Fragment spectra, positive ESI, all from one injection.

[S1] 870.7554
tall, over 50%: [573.4861 [C37H65O4+] / 599.5015 [C39H67O4+]]
medium, 10 to 50%: [184.0733 / 574.4897 / 853.7260 [C55H97O6+ (loss of NH3)]]
short, up to 10%: [57.0715 / 138.1350 / 261.2176 / 263.2361 [C18H31O+] / 311.2545 / 337.2745 / 524.4743 / 571.4722 [C37H63O4+] / 600.5032 / 854.7279]
Which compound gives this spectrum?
triacylglycerol; TG 52:5; C55H96O6; [M+NH4]+. tR 3194 s.

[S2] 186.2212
tall, over 50%: [57.0699 [C4H9+] / 186.2210 [C12H28N+ precursor]]
medium, 10 to 50%: [74.0966 [C4H12N+] / 130.1581 [C8H20N+ (loss of C4H8)]]
short, up to 10%: [41.0379 [C3H5+] / 43.0535 / 100.9583 / 101.9632 / 128.1421 [C8H18N+ (loss of C4H10)] / 129.0655 / 155.9581]
Which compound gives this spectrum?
Ion formula C12H28N+; adduct and structure open. Class: Organonitrogen compounds. (p = 1.00). tR 3203 s.

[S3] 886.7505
tall, over 50%: [851.7090 [C55H95O6+ (loss of H2O + NH3)]]
medium, 10 to 50%: [261.2205 [C18H29O+] / 571.4699 [C37H63O4+] / 597.4868 [C39H65O4+] / 852.7141]
short, up to 10%: [81.0703 / 105.0699 / 259.2000 / 569.4543 / 572.4680 / 573.4834 / 598.4854 / 599.5013 / 833.6954]
Identity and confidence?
C55H100NO7+; most likely C55H96O7 as [M+NH4]+. No structure assigned. Class: Glycerolipids. (p = 0.93). tR 3205 s.

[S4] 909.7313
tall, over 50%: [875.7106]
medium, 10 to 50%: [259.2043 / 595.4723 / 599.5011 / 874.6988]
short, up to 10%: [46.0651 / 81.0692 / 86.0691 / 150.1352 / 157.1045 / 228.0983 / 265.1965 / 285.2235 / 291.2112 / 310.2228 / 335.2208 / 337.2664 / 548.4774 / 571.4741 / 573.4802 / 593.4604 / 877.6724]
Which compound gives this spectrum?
Unknown. tR 3212 s.

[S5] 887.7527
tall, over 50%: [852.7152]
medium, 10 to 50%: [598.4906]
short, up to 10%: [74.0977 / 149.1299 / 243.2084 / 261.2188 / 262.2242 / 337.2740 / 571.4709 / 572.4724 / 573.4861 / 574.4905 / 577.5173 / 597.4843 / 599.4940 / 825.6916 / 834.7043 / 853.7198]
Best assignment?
No confident match or formula. tR 3213 s.

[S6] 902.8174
tall, over 50%: [603.5345 [C39H71O4+]]
medium, 10 to 50%: [604.5367 / 902.8160 [C57H108NO6+ precursor]]
short, up to 10%: [885.7897]
Annotation?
Lipid: TG 54:3 (C57H104O6, [M+NH4]+). tR 3214 s.

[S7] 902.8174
tall, over 50%: [603.5341 [C39H71O4+]]
medium, 10 to 50%: [604.5357 / 902.8154 [C57H108NO6+ precursor]]
short, up to 10%: [265.2521 / 339.2891 / 577.5169 / 885.7876]
Annotation?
triacylglycerol; TG 54:3; C57H104O6; [M+NH4]+. tR 3216 s.

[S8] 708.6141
tall, over 50%: [411.3461 [C25H47O4+] / 491.4079 [C31H55O4+]]
medium, 10 to 50%: [409.3283 [C25H45O4+] / 437.3631 [C27H49O4+] / 463.3775 [C29H51O4+] / 465.3928 [C29H53O4+] / 519.4407 [C33H59O4+] / 547.4698 [C35H63O4+] / 708.6111 [C43H82NO6+ precursor]]
short, up to 10%: [46.0655 [C2H8N+] / 57.0697 [C4H9+] / 81.0698 [C6H9+] / 121.0999 / 183.1716 / 257.2115 [C15H29O3+] / 263.2348 / 412.3461 / 435.3412 / 492.4099 / 520.4454 / 521.4580 / 575.5020 [C37H67O4+]]
Which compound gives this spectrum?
[M+NH4]+ of TG 40:2, C43H78O6 (rule-based lipid annotation). tR 3223 s.

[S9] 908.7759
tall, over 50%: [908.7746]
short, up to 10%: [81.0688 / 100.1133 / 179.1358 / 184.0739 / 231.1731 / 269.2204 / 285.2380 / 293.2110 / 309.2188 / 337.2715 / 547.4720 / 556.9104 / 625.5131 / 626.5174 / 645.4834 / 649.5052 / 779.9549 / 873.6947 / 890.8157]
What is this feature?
No confident match or formula. tR 3225 s.

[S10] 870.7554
tall, over 50%: [573.4863 [C37H65O4+] / 599.5026 [C39H67O4+] / 870.7532 [C55H100NO6+ precursor]]
medium, 10 to 50%: [574.4875 / 853.7253 [C55H97O6+ (loss of NH3)]]
short, up to 10%: [81.0698 / 261.2191 / 263.2352 [C18H31O+] / 337.2696 / 571.4700 [C37H63O4+] / 575.4981 / 600.5049 / 854.7249 [C54H96NO6+ (loss of CH4)]]
Identity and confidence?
Lipid: TG 52:5 (C55H96O6, [M+NH4]+). tR 3227 s.

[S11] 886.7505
tall, over 50%: [851.7100 [C55H95O6+ (loss of H2O + NH3)]]
medium, 10 to 50%: [571.4722 [C37H63O4+] / 573.4881 [C37H65O4+] / 595.4708 / 852.7133]
short, up to 10%: [135.1152 / 241.1925 / 243.2097 / 259.2050 [C18H27O+] / 261.2192 / 263.2388 / 315.2303 / 569.4531 / 575.4984 / 596.4678 / 597.4865 [C39H65O4+] / 599.4962 / 833.6978 [C55H93O5+ (loss of 2 H2O + NH3)]]
What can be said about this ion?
Ion formula probably C55H100NO7+. tR 3237 s.

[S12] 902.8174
tall, over 50%: [603.5330 [C39H71O4+]]
medium, 10 to 50%: [604.5355 / 902.8130 [C57H108NO6+ precursor]]
short, up to 10%: [575.4981 / 601.5177 / 603.4604 / 605.5482 / 629.5471 / 631.4888 / 885.7834]
What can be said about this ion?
[M+NH4]+ of TG 54:3, C57H104O6 (rule-based lipid annotation). tR 3247 s.

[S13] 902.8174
tall, over 50%: [603.5321 [C39H71O4+]]
medium, 10 to 50%: [604.5372 / 902.8136 [C57H108NO6+ precursor]]
short, up to 10%: [46.0656 [C2H8N+] / 575.4998 [C37H67O4+] / 577.5174 [C37H69O4+] / 603.4547 / 605.5467 / 625.5131 / 629.4714 / 629.5479 [C41H73O4+] / 631.4893 / 885.7817]
Which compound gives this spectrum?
Lipid: TG 54:3 (C57H104O6, [M+NH4]+). tR 3250 s.

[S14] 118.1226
tall, over 50%: [44.0499 [C2H6N+ (loss of C4H10O)] / 72.0807 [C4H10N+ (loss of C2H6O)] / 100.1111 [C6H14N+ (loss of H2O)]]
medium, 10 to 50%: [45.0336 [C2H5O+ (loss of C4H11N)] / 58.0652 [C3H8N+ (loss of C3H8O)] / 59.0731 / 59.9302 / 67.9353 / 70.0634 / 72.9364 / 74.0955 [C4H12N+ (loss of C2H4O)] / 118.1209]
short, up to 10%: [42.0339 / 46.0648 [C2H8N+ (loss of C4H8O)] / 57.9357 / 60.0438 / 76.9328 / 77.1125 / 85.9455 / 89.9312 / 98.9562 / 115.0528]
Best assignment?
Level 2: N,N-Diethylethanolamine | C6H15NO | [M+H]+ | CCN(CC)CCO. Belongs to Organic nitrogen compounds / Organonitrogen compounds. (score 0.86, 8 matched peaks). tR 3255 s.

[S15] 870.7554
tall, over 50%: [573.4871 [C37H65O4+] / 599.5026 [C39H67O4+] / 870.7527 [C55H100NO6+ precursor]]
medium, 10 to 50%: [571.4711 [C37H63O4+] / 574.4890 / 575.4987 / 600.5039 / 601.5214 / 853.7264 [C55H97O6+ (loss of NH3)]]
short, up to 10%: [67.0538 / 95.0853 [C7H11+] / 109.1004 / 135.1155 / 151.1460 / 261.2201 [C18H29O+] / 263.2343 / 311.2552 / 337.2723 / 576.5036 / 835.7111 / 854.7311]
Best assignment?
Level 3: TG 52:5 | C55H96O6 | [M+NH4]+. tR 3259 s.

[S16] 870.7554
tall, over 50%: [573.4860 [C37H65O4+] / 599.5020 [C39H67O4+] / 870.7528 [C55H100NO6+ precursor]]
medium, 10 to 50%: [571.4692 [C37H63O4+] / 574.4914 / 575.5029 [C37H67O4+] / 853.7264 [C55H97O6+ (loss of NH3)]]
short, up to 10%: [81.0699 / 95.0847 / 121.1003 / 237.2208 / 261.2201 [C18H29O+] / 263.2361 [C18H31O+] / 311.2580 / 337.2735 / 339.2863 / 572.4722 / 597.4835 / 600.5073 / 601.5159 [C39H69O4+] / 835.7090 / 854.7289]
What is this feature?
[M+NH4]+ of TG 52:5, C55H96O6 (rule-based lipid annotation). Sum composition; the individual chains are not resolved. tR 3261 s.

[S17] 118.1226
tall, over 50%: [44.0498 [C2H6N+ (loss of C4H10O)] / 72.0809 [C4H10N+ (loss of C2H6O)] / 100.1120 [C6H14N+ (loss of H2O)]]
medium, 10 to 50%: [45.0336 [C2H5O+ (loss of C4H11N)] / 58.0649 [C3H8N+ (loss of C3H8O)] / 67.9347 / 74.0967 [C4H12N+ (loss of C2H4O)] / 118.1222 [C6H16NO+ precursor]]
short, up to 10%: [42.0344 / 46.0653 [C2H8N+ (loss of C4H8O)] / 51.9405 / 55.0547 / 59.0740 / 59.9303 / 61.9285 / 68.9384 / 71.9275 / 76.9343 / 85.9261 / 85.9445 / 91.0530]
Annotation?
Level 2: N,N-Diethylethanolamine | C6H15NO | [M+H]+ | C(C)N(CC)CCO. (Organic nitrogen compounds > Organonitrogen compounds). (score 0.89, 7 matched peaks). tR 3263 s.

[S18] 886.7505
tall, over 50%: [851.7104 [C55H95O6+ (loss of H2O + NH3)]]
medium, 10 to 50%: [259.2038 [C18H27O+] / 575.5020 [C37H67O4+] / 595.4698 / 626.5194 / 852.7137]
short, up to 10%: [46.0648 / 60.0815 / 95.0858 / 175.1437 / 241.1927 / 261.2209 / 315.2310 / 339.2882 / 569.4522 / 571.4689 [C37H63O4+] / 573.4846 / 576.5035 / 597.4846 / 625.5277 / 833.6948 / 834.6971]
Best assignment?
Ion formula probably C55H100NO7+. tR 3270 s.

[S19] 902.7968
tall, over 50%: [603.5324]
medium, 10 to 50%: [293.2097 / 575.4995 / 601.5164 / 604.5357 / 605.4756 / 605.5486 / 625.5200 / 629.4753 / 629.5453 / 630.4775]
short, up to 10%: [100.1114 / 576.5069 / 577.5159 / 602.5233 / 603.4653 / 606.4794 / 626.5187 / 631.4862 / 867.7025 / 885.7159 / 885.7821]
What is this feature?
No confident match or formula. tR 3275 s.

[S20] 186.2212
tall, over 50%: [130.1585 [C8H20N+ from *N(CCCC)CCCC] / 186.2208 [C12H28N+ precursor]]
medium, 10 to 50%: [57.0695 [C4H9+ from *CCCC] / 74.0958 [C4H12N+]]
short, up to 10%: [72.0805 [C4H10N+] / 101.9641 / 128.1426 [C8H18N+ from *N(CCCC)CCCC] / 135.9753]
Best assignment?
[M+H]+ of Tributylamine (C12H27N); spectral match. CCCCN(CCCC)CCCC. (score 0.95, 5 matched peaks). tR 3282 s.

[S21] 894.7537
tall, over 50%: [575.5023 [C37H67O4+]]
medium, 10 to 50%: [201.1624 [C15H21+] / 285.2218 [C20H29O+] / 287.2345 / 313.2702 / 337.2716 [C21H37O3+] / 573.4850 [C37H65O4+] / 576.5065 / 597.4858 [C39H65O4+] / 621.4873 [C41H65O4+] / 877.7294 [C57H97O6+ (loss of NH3)]]
short, up to 10%: [57.0694 [C4H9+] / 95.0863 / 123.1150 / 135.1182 / 145.0998 / 175.1466 / 261.2187 / 263.2310 / 267.2102 [C20H27+] / 547.4694 [C35H63O4+] / 599.5043 [C39H67O4+]]
Identity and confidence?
Lipid: TG 54:7 (C57H96O6, [M+NH4]+). tR 3284 s.

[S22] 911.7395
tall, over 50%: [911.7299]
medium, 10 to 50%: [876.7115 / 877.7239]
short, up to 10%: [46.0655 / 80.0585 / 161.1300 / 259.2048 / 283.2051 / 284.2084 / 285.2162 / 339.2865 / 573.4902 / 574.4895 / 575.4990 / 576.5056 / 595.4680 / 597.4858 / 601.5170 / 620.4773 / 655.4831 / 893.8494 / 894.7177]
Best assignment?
Unknown. tR 3290 s.

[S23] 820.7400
tall, over 50%: [521.4554 [C33H61O4+] / 549.4863 [C35H65O4+] / 575.5010 [C37H67O4+]]
medium, 10 to 50%: [522.4605 / 547.4700 [C35H63O4+] / 550.4877 / 603.5337 [C39H71O4+] / 820.7357 [C51H98NO6+ precursor]]
short, up to 10%: [226.9519 / 523.4724 / 548.4765 / 576.5057 / 604.5369]
What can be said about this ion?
Lipid: TG 48:2 (C51H94O6, [M+NH4]+). tR 3290 s.

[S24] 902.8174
tall, over 50%: [603.5334 [C39H71O4+]]
medium, 10 to 50%: [100.1121 / 575.5035 [C37H67O4+] / 601.5176 [C39H69O4+] / 604.5378 / 605.5491 [C39H73O4+] / 629.4770 / 629.5468 [C41H73O4+] / 902.8134 [C57H108NO6+ precursor]]
short, up to 10%: [121.1011 / 576.5062 / 577.5182 [C37H69O4+] / 602.5142 / 605.4768 [C37H65O6+] / 606.4764 / 606.5510 / 625.5199 / 626.5195 / 630.4733 / 867.7100 / 885.7892 [C57H105O6+ (loss of NH3)]]
What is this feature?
Ion formula C57H108NO6+; adduct and structure open. Class: Glycerolipids. (p = 0.99). tR 3291 s.

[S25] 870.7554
tall, over 50%: [573.4876 [C37H65O4+] / 575.5034 [C37H67O4+] / 599.5028 [C39H67O4+] / 870.7520 [C55H100NO6+ precursor]]
medium, 10 to 50%: [261.2207 [C18H29O+] / 571.4703 [C37H63O4+] / 574.4913 / 597.4878 [C39H65O4+] / 601.5174 [C39H69O4+] / 853.7262 [C55H97O6+ (loss of NH3)] / 854.7308]
short, up to 10%: [243.2125 / 263.2336 / 311.2587 [C19H35O3+] / 337.2725 [C21H37O3+] / 547.4705 [C35H63O4+] / 572.4771 [C37H64O4+•] / 576.5068 / 598.4897 / 600.5052 / 625.5195 [C41H69O4+] / 835.7139 [C55H95O5+ (loss of H2O + NH3)]]
Which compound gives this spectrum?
[M+NH4]+ of TG 52:5, C55H96O6 (rule-based lipid annotation). tR 3294 s.

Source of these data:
Source: Homo sapiens
Acquired on: 6545 Q-TOF LC/MS
Title: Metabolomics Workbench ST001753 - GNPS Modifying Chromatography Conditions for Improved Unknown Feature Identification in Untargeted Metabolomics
Tags: GNPS
